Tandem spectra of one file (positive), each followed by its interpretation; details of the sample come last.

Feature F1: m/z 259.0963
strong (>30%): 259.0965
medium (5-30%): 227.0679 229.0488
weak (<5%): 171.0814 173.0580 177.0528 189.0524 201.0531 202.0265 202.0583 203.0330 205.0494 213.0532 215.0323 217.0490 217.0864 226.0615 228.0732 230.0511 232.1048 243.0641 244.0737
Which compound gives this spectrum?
Ion C15H15O4+, likely [M+H]+ of C15H14O4; structure open. Estimated probability 0.91. Eluted at 11.3 min.
Peaks: 259.0965 precursor; 243.0641 C14H11O4+ (CH4 lost); 229.0488 C13H9O4+ (C2H6 lost); 217.0490 C12H9O4+ (C3H6 lost); 215.0323 C12H7O4+ (C3H8 lost); 213.0532 C13H9O3+ (C2H6O lost); 205.0494 C11H9O4+ (C4H6 lost); 203.0330 C11H7O4+ (C4H8 lost); 201.0531 C12H9O3+ (C3H6O lost)
Structure candidates for C15H14O4 [M+H]+, most likely first: Xanthoxyletin, COc1c2c(cc3oc(=O)ccc13)OC(C)(C)C=C2 0.24; 5-Methoxyseselin, COc1cc2c(c3oc(=O)ccc13)C=CC(C)(C)O2 0.07; not listed 0.69

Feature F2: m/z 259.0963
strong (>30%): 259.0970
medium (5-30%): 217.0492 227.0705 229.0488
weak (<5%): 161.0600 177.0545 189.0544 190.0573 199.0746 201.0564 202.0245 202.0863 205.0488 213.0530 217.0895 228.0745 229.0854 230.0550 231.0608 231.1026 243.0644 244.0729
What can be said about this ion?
The ion is C15H15O4+. Estimated probability 1.00. Eluted at 11.3 min.
Peaks: 259.0970 precursor; 244.0729 C14H12O4+•; 243.0644 C14H11O4+ (CH4 lost); 229.0854 C14H13O3+ (CH2O lost); 229.0488 C13H9O4+ (C2H6 lost); 227.0705 C14H11O3+ (CH4O lost); 217.0492 C12H9O4+ (C3H6 lost); 213.0530 C13H9O3+ (C2H6O lost); 205.0488 C11H9O4+ (C4H6 lost); 199.0746 C13H11O2+ (C2H4O2 lost); 189.0544 C11H9O3+ (C4H6O lost); 177.0545 C10H9O3+ (C5H6O lost); 161.0600 C10H9O2+ (C5H6O2 lost)

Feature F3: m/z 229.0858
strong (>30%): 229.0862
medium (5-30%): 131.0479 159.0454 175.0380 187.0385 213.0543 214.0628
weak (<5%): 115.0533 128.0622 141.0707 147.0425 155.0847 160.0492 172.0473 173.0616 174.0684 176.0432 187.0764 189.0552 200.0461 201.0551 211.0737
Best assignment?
Ion C14H13O3+, likely [M+H]+ of C14H12O3; structure open. Estimated probability 0.96. Eluted at 11.5 min.
Peaks: 229.0862 precursor; 213.0543 C13H9O3+ (CH4 lost); 211.0737 C14H11O2+ (H2O lost); 187.0385 C11H7O3+ (C3H6 lost); 175.0380 C10H7O3+ (C4H6 lost); 155.0847 C12H11+ (C2H2O3 lost); 147.0425 C9H7O2+ (C5H6O lost); 131.0479 C9H7O+ (C5H6O2 lost); 115.0533 C9H7+
Structure candidates for C14H12O3 [M+H]+, most likely first: Seselin, CC1(C)C=Cc2c(ccc3ccc(=O)oc23)O1 0.19; Xanthyletin, CC1(C)C=Cc2cc3ccc(=O)oc3cc2O1 0.11; not listed 0.70

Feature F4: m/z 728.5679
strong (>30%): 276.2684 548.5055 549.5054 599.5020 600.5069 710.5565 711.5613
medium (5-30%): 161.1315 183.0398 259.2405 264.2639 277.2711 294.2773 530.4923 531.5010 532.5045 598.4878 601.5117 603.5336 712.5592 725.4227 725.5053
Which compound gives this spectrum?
[M+H]+ of HexCer 35:2;O3, C41H77NO9. Estimated probability 0.95. Eluted at 11.8 min.
Peaks: 710.5565 C41H76NO8+ (H2O lost); 603.5336 C39H71O4+; 599.5020 C39H67O4+; 532.5045 C35H66NO2+; 531.5010 C35H65NO2+•; 530.4923 C35H64NO2+; 294.2773 C19H36NO+; 276.2684 C19H34N+; 259.2405 C19H31+; 161.1315 C12H17+

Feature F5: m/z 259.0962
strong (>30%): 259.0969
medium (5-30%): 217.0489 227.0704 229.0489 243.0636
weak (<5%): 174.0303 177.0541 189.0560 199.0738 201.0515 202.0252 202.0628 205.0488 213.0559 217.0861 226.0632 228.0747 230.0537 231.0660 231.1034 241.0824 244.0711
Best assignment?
The ion is C15H15O4+. Likely class: Coumarins and derivatives. Estimated probability 1.00. Eluted at 11.8 min.
Peaks: 259.0969 precursor; 244.0711 C14H12O4+•; 243.0636 C14H11O4+ (CH4 lost); 229.0489 C13H9O4+ (C2H6 lost); 227.0704 C14H11O3+ (CH4O lost); 217.0861 C13H13O3+ (C2H2O lost); 217.0489 C12H9O4+ (C3H6 lost); 205.0488 C11H9O4+ (C4H6 lost); 199.0738 C13H11O2+ (C2H4O2 lost); 177.0541 C10H9O3+ (C5H6O lost)

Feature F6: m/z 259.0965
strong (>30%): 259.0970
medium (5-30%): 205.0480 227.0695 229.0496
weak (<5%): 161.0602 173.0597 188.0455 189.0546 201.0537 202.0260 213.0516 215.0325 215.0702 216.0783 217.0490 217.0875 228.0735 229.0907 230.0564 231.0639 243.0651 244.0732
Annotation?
The ion is C15H15O4+. Estimated probability 1.00. Eluted at 11.9 min.
Peaks: 259.0970 precursor; 244.0732 C14H12O4+•; 243.0651 C14H11O4+ (CH4 lost); 231.0639 C13H11O4+ (C2H4 lost); 230.0564 C13H10O4+•; 229.0496 C13H9O4+ (C2H6 lost); 227.0695 C14H11O3+ (CH4O lost); 217.0490 C12H9O4+ (C3H6 lost); 215.0702 C13H11O3+ (C2H4O lost); 215.0325 C12H7O4+ (C3H8 lost); 205.0480 C11H9O4+ (C4H6 lost); 201.0537 C12H9O3+ (C3H6O lost); 189.0546 C11H9O3+ (C4H6O lost); 173.0597 C11H9O2+ (C4H6O2 lost)

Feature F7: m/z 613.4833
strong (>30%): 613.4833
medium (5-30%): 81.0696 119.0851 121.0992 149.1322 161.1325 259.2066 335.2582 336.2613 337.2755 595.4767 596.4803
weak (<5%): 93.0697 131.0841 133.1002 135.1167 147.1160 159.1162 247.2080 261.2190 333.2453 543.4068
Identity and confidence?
Ion C39H65O5+, likely [M+H]+ of C39H64O5; structure open. Estimated probability 0.93. Eluted at 11.9 min.
Peaks: 613.4833 precursor; 596.4803 C39H64O4+•; 335.2582 C21H35O3+; 161.1325 C12H17+; 159.1162 C12H15+; 149.1322 C11H17+; 147.1160 C11H15+; 135.1167 C10H15+; 133.1002 C10H13+; 131.0841 C10H11+; 119.0851 C9H11+; 93.0697 C7H9+; 81.0696 C6H9+

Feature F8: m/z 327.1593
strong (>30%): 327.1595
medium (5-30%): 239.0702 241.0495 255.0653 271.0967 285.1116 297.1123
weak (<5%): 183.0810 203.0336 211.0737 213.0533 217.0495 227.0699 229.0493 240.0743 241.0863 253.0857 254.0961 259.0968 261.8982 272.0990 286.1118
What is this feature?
Ion C20H23O4+, likely [M+H]+ of C20H22O4; structure open. Estimated probability 0.98. Eluted at 11.9 min.
Peaks: 327.1595 precursor; 297.1123 C18H17O4+ (C2H6 lost); 285.1116 C17H17O4+ (C3H6 lost); 271.0967 C16H15O4+ (C4H8 lost); 255.0653 C15H11O4+ (C5H12 lost); 253.0857 C16H13O3+ (C4H10O lost); 241.0495 C14H9O4+ (C6H14 lost); 239.0702 C15H11O3+ (C5H12O lost); 229.0493 C13H9O4+ (C7H14 lost); 227.0699 C14H11O3+; 217.0495 C12H9O4+; 213.0533 C13H9O3+; 211.0737 C14H11O2+; 203.0336 C11H7O4+
Structure candidates for C20H22O4 [M+H]+, most likely first: Dentatin, C=CC(C)(C)c1c2c(c(OC)c3ccc(=O)oc13)C=CC(C)(C)O2 0.29; C=CC(C)(C)c1c(OC)c2c(c3ccc(=O)oc13)OC(C)(C)C=C2 0.17; not listed 0.54

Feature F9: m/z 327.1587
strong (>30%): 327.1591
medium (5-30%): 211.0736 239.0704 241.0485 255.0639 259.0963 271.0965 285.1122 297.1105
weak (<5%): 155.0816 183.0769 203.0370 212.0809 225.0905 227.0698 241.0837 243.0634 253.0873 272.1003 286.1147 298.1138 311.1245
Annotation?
Ion C20H23O4+, likely [M+H]+ of C20H22O4; structure open. Estimated probability 0.98. Eluted at 12.0 min.
Peaks: 327.1591 precursor; 297.1105 C18H17O4+ (C2H6 lost); 285.1122 C17H17O4+ (C3H6 lost); 271.0965 C16H15O4+ (C4H8 lost); 259.0963 C15H15O4+ (C5H8 lost); 255.0639 C15H11O4+ (C5H12 lost); 243.0634 C14H11O4+ (C6H12 lost); 241.0485 C14H9O4+ (C6H14 lost); 239.0704 C15H11O3+ (C5H12O lost); 227.0698 C14H11O3+; 225.0905 C15H13O2+; 211.0736 C14H11O2+
Structure candidates for C20H22O4 [M+H]+, most likely first: Dentatin, C=CC(C)(C)c1c2c(c(OC)c3ccc(=O)oc13)C=CC(C)(C)O2 0.29; C=CC(C)(C)c1c(OC)c2c(c3ccc(=O)oc13)OC(C)(C)C=C2 0.17; not listed 0.54

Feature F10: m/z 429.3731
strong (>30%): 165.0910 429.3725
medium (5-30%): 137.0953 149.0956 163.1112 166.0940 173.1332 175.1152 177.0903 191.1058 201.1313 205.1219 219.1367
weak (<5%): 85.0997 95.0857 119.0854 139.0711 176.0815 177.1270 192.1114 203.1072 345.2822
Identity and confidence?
The ion is C29H49O2+. Estimated probability 0.99. Eluted at 12.4 min.
Peaks: 429.3725 precursor; 219.1367 C14H19O2+; 205.1219 C13H17O2+; 191.1058 C12H15O2+; 177.1270 C12H17O+; 177.0903 C11H13O2+; 165.0910 C10H13O2+; 163.1112 C11H15O+; 149.0956 C10H13O+; 137.0953 C9H13O+; 119.0854 C9H11+; 95.0857 C7H11+

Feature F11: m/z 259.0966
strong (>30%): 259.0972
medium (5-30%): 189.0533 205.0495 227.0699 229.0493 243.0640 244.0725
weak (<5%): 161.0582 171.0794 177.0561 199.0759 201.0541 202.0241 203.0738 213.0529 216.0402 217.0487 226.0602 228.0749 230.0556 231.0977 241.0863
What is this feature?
Level 3: C15H14O4 | [M+H]+ | Luvangetin or isomer | COc1c2c(cc3ccc(=O)oc13)C=CC(C)(C)O2 The isomer Xanthoxyletin (COc1c2c(cc3oc(=O)ccc13)OC(C)(C)C=C2) fits about as well. Eluted at 12.4 min.
Peaks: 259.0972 precursor; 244.0725 C14H12O4+•; 243.0640 C14H11O4+ (CH4 lost); 229.0493 C13H9O4+ (C2H6 lost); 227.0699 C14H11O3+ (CH4O lost); 217.0487 C12H9O4+ (C3H6 lost); 205.0495 C11H9O4+ (C4H6 lost); 201.0541 C12H9O3+ (C3H6O lost); 189.0533 C11H9O3+ (C4H6O lost); 171.0794 C12H11O+ (C3H4O3 lost); 161.0582 C10H9O2+ (C5H6O2 lost)

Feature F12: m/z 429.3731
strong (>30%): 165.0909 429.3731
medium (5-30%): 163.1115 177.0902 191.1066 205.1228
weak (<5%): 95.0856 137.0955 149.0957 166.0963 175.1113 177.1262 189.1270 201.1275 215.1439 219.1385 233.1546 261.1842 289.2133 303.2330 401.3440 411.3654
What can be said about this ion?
The ion is C29H49O2+. Estimated probability 0.99. Eluted at 12.4 min.
Peaks: 429.3731 precursor; 191.1066 C12H15O2+; 177.1262 C12H17O+; 177.0902 C11H13O2+; 165.0909 C10H13O2+; 163.1115 C11H15O+; 149.0957 C10H13O+; 137.0955 C9H13O+; 95.0856 C7H11+

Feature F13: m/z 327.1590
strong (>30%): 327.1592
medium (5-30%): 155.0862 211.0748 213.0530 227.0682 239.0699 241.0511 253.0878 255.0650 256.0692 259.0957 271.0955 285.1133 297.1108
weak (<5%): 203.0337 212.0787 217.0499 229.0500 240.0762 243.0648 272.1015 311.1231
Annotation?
Ion C20H23O4+, likely [M+H]+ of C20H22O4; structure open. Estimated probability 0.97. Eluted at 12.5 min.
Peaks: 297.1108 C18H17O4+ (C2H6 lost); 271.0955 C16H15O4+ (C4H8 lost); 259.0957 C15H15O4+ (C5H8 lost); 255.0650 C15H11O4+ (C5H12 lost); 243.0648 C14H11O4+ (C6H12 lost); 239.0699 C15H11O3+ (C5H12O lost); 213.0530 C13H9O3+; 211.0748 C14H11O2+; 203.0337 C11H7O4+
Structure candidates for C20H22O4 [M+H]+, most likely first: Dentatin, C=CC(C)(C)c1c2c(c(OC)c3ccc(=O)oc13)C=CC(C)(C)O2 0.29; C=CC(C)(C)c1c(OC)c2c(c3ccc(=O)oc13)OC(C)(C)C=C2 0.17; not listed 0.54

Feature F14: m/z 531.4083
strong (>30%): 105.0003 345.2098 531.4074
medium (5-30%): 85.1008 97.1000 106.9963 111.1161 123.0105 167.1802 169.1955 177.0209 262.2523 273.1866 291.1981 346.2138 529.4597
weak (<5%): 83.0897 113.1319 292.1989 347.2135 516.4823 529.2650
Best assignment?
CCCCCCCCCCCCOC(=O)CCSCCC(=O)OCCCCCCC(O)CCCCC or a close isomer (C30H58O5S, [M+H]+). Estimated probability 0.94. Eluted at 12.5 min.
Peaks: 531.4074 precursor; 291.1981 C15H31O3S+; 273.1866 C15H29O2S+; 177.0209 C6H9O4S+; 123.0105 C3H7O3S+; 113.1319 C8H17+; 111.1161 C8H15+; 106.9963 C2H3O5+; 105.0003 C3H5O2S+; 97.1000 C7H13+; 85.1008 C6H13+
Structure candidates for C30H58O5S [M+H]+, most likely first: Didodecyl 3,3'-sulphinylbispropionate, CCCCCCCCCCCCOC(=O)CC[S+]([O-])CCC(=O)OCCCCCCCCCCCC 0.21; CCCCCCCCCCCCOC(=O)CCSCCC(=O)OCCCCCCC(O)CCCCC 0.12; not listed 0.67

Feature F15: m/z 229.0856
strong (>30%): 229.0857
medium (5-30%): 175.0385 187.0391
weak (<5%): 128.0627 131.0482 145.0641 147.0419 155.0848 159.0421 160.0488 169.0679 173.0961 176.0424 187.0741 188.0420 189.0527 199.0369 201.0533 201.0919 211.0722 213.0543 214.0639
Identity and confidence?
Ion C14H13O3+, likely [M+H]+ of C14H12O3; structure open. Estimated probability 0.96. Eluted at 12.6 min.
Peaks: 229.0857 precursor; 213.0543 C13H9O3+ (CH4 lost); 201.0533 C12H9O3+ (C2H4 lost); 187.0741 C12H11O2+ (C2H2O lost); 187.0391 C11H7O3+ (C3H6 lost); 175.0385 C10H7O3+ (C4H6 lost); 173.0961 C12H13O+ (C2O2 lost); 155.0848 C12H11+ (C2H2O3 lost); 145.0641 C10H9O+ (C4H4O2 lost); 131.0482 C9H7O+ (C5H6O2 lost)
Structure candidates for C14H12O3 [M+H]+, most likely first: Seselin, CC1(C)C=Cc2c(ccc3ccc(=O)oc23)O1 0.19; Xanthyletin, CC1(C)C=Cc2cc3ccc(=O)oc3cc2O1 0.11; not listed 0.70

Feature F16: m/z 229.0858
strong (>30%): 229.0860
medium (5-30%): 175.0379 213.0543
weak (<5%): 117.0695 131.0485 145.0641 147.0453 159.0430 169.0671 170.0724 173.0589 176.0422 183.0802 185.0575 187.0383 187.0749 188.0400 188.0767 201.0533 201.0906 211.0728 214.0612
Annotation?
Ion C14H13O3+, likely [M+H]+ of C14H12O3; structure open. Estimated probability 0.97. Eluted at 12.6 min.
Peaks: 229.0860 precursor; 214.0612 C13H10O3+•; 213.0543 C13H9O3+ (CH4 lost); 201.0906 C13H13O2+ (CO lost); 201.0533 C12H9O3+ (C2H4 lost); 187.0749 C12H11O2+ (C2H2O lost); 187.0383 C11H7O3+ (C3H6 lost); 183.0802 C13H11O+ (CH2O2 lost); 175.0379 C10H7O3+ (C4H6 lost); 173.0589 C11H9O2+ (C3H4O lost); 170.0724 C12H10O+•; 159.0430 C10H7O2+ (C4H6O lost); 145.0641 C10H9O+ (C4H4O2 lost); 131.0485 C9H7O+ (C5H6O2 lost); 117.0695 C9H9+
Structure candidates for C14H12O3 [M+H]+, most likely first: Seselin, CC1(C)C=Cc2c(ccc3ccc(=O)oc23)O1 0.19; Xanthyletin, CC1(C)C=Cc2cc3ccc(=O)oc3cc2O1 0.11; not listed 0.70

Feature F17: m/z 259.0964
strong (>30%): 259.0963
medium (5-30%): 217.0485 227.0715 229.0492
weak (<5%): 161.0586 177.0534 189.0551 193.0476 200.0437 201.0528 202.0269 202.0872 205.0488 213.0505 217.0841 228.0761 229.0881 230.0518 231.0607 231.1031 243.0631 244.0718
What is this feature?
Ion C15H15O4+, likely [M+H]+ of C15H14O4; structure open. Estimated probability 0.90. Eluted at 13.0 min.
Peaks: 259.0963 precursor; 244.0718 C14H12O4+•; 229.0492 C13H9O4+ (C2H6 lost); 217.0841 C13H13O3+ (C2H2O lost); 217.0485 C12H9O4+ (C3H6 lost); 205.0488 C11H9O4+ (C4H6 lost); 177.0534 C10H9O3+ (C5H6O lost); 161.0586 C10H9O2+ (C5H6O2 lost)
Structure candidates for C15H14O4 [M+H]+, most likely first: Xanthoxyletin, COc1c2c(cc3oc(=O)ccc13)OC(C)(C)C=C2 0.24; 5-Methoxyseselin, COc1cc2c(c3oc(=O)ccc13)C=CC(C)(C)O2 0.07; not listed 0.69

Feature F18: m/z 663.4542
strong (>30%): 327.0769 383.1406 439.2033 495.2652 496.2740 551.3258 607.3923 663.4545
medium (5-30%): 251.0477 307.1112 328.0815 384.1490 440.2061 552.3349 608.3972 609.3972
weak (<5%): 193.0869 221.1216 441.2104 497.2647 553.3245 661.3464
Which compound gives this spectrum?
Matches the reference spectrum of Tris(2,4-di-tert-butylphenyl)phosphate. Formula C42H63O4P, ion [M+H]+, structure CC(C)(C)c1ccc(OP(=O)(Oc2ccc(C(C)(C)C)cc2C(C)(C)C)Oc2ccc(C(C)(C)C)cc2C(C)(C)C)c(C(C)(C)C)c1. Isomers are not excluded. Eluted at 14.1 min.
Peaks: 663.4545 precursor; 552.3349 C34H49O4P+•; 551.3258 C34H48O4P+; 496.2740 C30H41O4P+•; 495.2652 C30H40O4P+; 439.2033 C26H32O4P+; 383.1406 C22H24O4P+; 327.0769 C18H16O4P+

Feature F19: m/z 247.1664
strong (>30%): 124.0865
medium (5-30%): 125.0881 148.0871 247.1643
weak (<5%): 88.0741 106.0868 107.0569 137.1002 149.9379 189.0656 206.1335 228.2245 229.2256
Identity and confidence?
The ion is C12H19N6+. Estimated probability 0.97. Eluted at 14.6 min.
Peaks: 247.1643 precursor; 148.0871 C8H10N3+ (C4H9N3 lost); 124.0865 C6H10N3+

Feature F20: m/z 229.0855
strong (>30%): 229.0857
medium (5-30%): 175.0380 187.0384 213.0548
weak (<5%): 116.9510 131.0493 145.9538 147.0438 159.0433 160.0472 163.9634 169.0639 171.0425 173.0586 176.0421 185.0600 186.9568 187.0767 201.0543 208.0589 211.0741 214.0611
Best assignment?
Ion C14H13O3+, likely [M+H]+ of C14H12O3; structure open. Estimated probability 0.95. Eluted at 14.7 min.
Peaks: 229.0857 precursor; 213.0548 C13H9O3+ (CH4 lost); 211.0741 C14H11O2+ (H2O lost); 201.0543 C12H9O3+ (C2H4 lost); 187.0384 C11H7O3+ (C3H6 lost); 185.0600 C12H9O2+ (C2H4O lost); 175.0380 C10H7O3+ (C4H6 lost); 173.0586 C11H9O2+ (C3H4O lost); 171.0425 C11H7O2+ (C3H6O lost); 169.0639 C12H9O+ (C2H4O2 lost); 159.0433 C10H7O2+ (C4H6O lost); 147.0438 C9H7O2+ (C5H6O lost); 131.0493 C9H7O+ (C5H6O2 lost)
Structure candidates for C14H12O3 [M+H]+, most likely first: Seselin, CC1(C)C=Cc2c(ccc3ccc(=O)oc23)O1 0.19; Xanthyletin, CC1(C)C=Cc2cc3ccc(=O)oc3cc2O1 0.11; not listed 0.70

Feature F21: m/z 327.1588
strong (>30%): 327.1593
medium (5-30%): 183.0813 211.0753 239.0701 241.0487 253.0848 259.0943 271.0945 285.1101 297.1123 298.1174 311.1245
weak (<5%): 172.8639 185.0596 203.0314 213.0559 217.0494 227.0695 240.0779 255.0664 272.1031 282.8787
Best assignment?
The ion is C20H23O4+. Estimated probability 1.00. Eluted at 14.8 min.
Peaks: 327.1593 precursor; 297.1123 C18H17O4+ (C2H6 lost); 285.1101 C17H17O4+ (C3H6 lost); 272.1031 C16H16O4+•; 271.0945 C16H15O4+ (C4H8 lost); 253.0848 C16H13O3+ (C4H10O lost); 241.0487 C14H9O4+ (C6H14 lost); 240.0779 C15H12O3+•; 239.0701 C15H11O3+ (C5H12O lost); 227.0695 C14H11O3+; 217.0494 C12H9O4+; 211.0753 C14H11O2+; 185.0596 C12H9O2+

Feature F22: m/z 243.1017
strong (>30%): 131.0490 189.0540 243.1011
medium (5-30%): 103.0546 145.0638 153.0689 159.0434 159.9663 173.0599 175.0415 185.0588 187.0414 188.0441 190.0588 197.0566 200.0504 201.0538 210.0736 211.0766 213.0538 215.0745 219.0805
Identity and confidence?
The ion is C15H15O3+. Estimated probability 1.00. Eluted at 14.8 min.
Peaks: 243.1011 precursor; 213.0538 C13H9O3+ (C2H6 lost); 201.0538 C12H9O3+ (C3H6 lost); 189.0540 C11H9O3+ (C4H6 lost); 185.0588 C12H9O2+ (C3H6O lost); 173.0599 C11H9O2+ (C4H6O lost); 159.0434 C10H7O2+ (C5H8O lost); 153.0689 C12H9+ (C3H6O3 lost); 145.0638 C10H9O+ (C5H6O2 lost); 131.0490 C9H7O+; 103.0546 C8H7+

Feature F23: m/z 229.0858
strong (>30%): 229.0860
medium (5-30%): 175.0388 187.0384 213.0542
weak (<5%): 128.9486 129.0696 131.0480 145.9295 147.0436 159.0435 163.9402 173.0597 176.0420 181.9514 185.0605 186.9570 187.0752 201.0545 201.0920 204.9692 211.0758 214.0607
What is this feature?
Ion C14H13O3+, likely [M+H]+ of C14H12O3; structure open. Estimated probability 0.95. Eluted at 14.8 min.
Peaks: 229.0860 precursor; 213.0542 C13H9O3+ (CH4 lost); 201.0545 C12H9O3+ (C2H4 lost); 187.0752 C12H11O2+ (C2H2O lost); 187.0384 C11H7O3+ (C3H6 lost); 175.0388 C10H7O3+ (C4H6 lost); 173.0597 C11H9O2+ (C3H4O lost); 159.0435 C10H7O2+ (C4H6O lost); 147.0436 C9H7O2+ (C5H6O lost); 131.0480 C9H7O+ (C5H6O2 lost); 129.0696 C10H9+
Structure candidates for C14H12O3 [M+H]+, most likely first: Seselin, CC1(C)C=Cc2c(ccc3ccc(=O)oc23)O1 0.19; Xanthyletin, CC1(C)C=Cc2cc3ccc(=O)oc3cc2O1 0.11; not listed 0.70

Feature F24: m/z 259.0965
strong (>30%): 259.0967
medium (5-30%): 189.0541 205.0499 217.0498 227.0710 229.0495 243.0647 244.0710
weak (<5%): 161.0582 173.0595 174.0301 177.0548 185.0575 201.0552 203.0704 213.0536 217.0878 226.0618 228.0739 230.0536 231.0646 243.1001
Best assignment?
Ion C15H15O4+, likely [M+H]+ of C15H14O4; structure open. Estimated probability 0.91. Eluted at 14.8 min.
Peaks: 259.0967 precursor; 244.0710 C14H12O4+•; 243.0647 C14H11O4+ (CH4 lost); 231.0646 C13H11O4+ (C2H4 lost); 229.0495 C13H9O4+ (C2H6 lost); 213.0536 C13H9O3+ (C2H6O lost); 203.0704 C12H11O3+ (C3H4O lost); 189.0541 C11H9O3+ (C4H6O lost); 177.0548 C10H9O3+ (C5H6O lost); 173.0595 C11H9O2+ (C4H6O2 lost); 161.0582 C10H9O2+ (C5H6O2 lost)
Structure candidates for C15H14O4 [M+H]+, most likely first: Xanthoxyletin, COc1c2c(cc3oc(=O)ccc13)OC(C)(C)C=C2 0.24; 5-Methoxyseselin, COc1cc2c(c3oc(=O)ccc13)C=CC(C)(C)O2 0.07; not listed 0.69

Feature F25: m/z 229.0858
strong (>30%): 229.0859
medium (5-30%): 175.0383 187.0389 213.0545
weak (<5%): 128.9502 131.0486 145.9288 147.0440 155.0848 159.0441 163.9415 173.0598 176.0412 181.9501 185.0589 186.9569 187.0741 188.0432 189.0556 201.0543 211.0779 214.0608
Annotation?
The ion is C14H13O3+. Estimated probability 1.00. Eluted at 14.9 min.
Peaks: 229.0859 precursor; 214.0608 C13H10O3+•; 213.0545 C13H9O3+ (CH4 lost); 201.0543 C12H9O3+ (C2H4 lost); 187.0741 C12H11O2+ (C2H2O lost); 187.0389 C11H7O3+ (C3H6 lost); 185.0589 C12H9O2+ (C2H4O lost); 175.0383 C10H7O3+ (C4H6 lost); 173.0598 C11H9O2+ (C3H4O lost); 159.0441 C10H7O2+ (C4H6O lost); 155.0848 C12H11+ (C2H2O3 lost); 147.0440 C9H7O2+ (C5H6O lost); 131.0486 C9H7O+ (C5H6O2 lost)

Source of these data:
Source: Citrus sinensis
Mass spectrometer: maXis 4G
Preparation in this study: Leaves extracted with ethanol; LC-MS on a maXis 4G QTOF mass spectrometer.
Material: leaf
Extract: ethanol
Method: maXis 4G LC-MS
Study: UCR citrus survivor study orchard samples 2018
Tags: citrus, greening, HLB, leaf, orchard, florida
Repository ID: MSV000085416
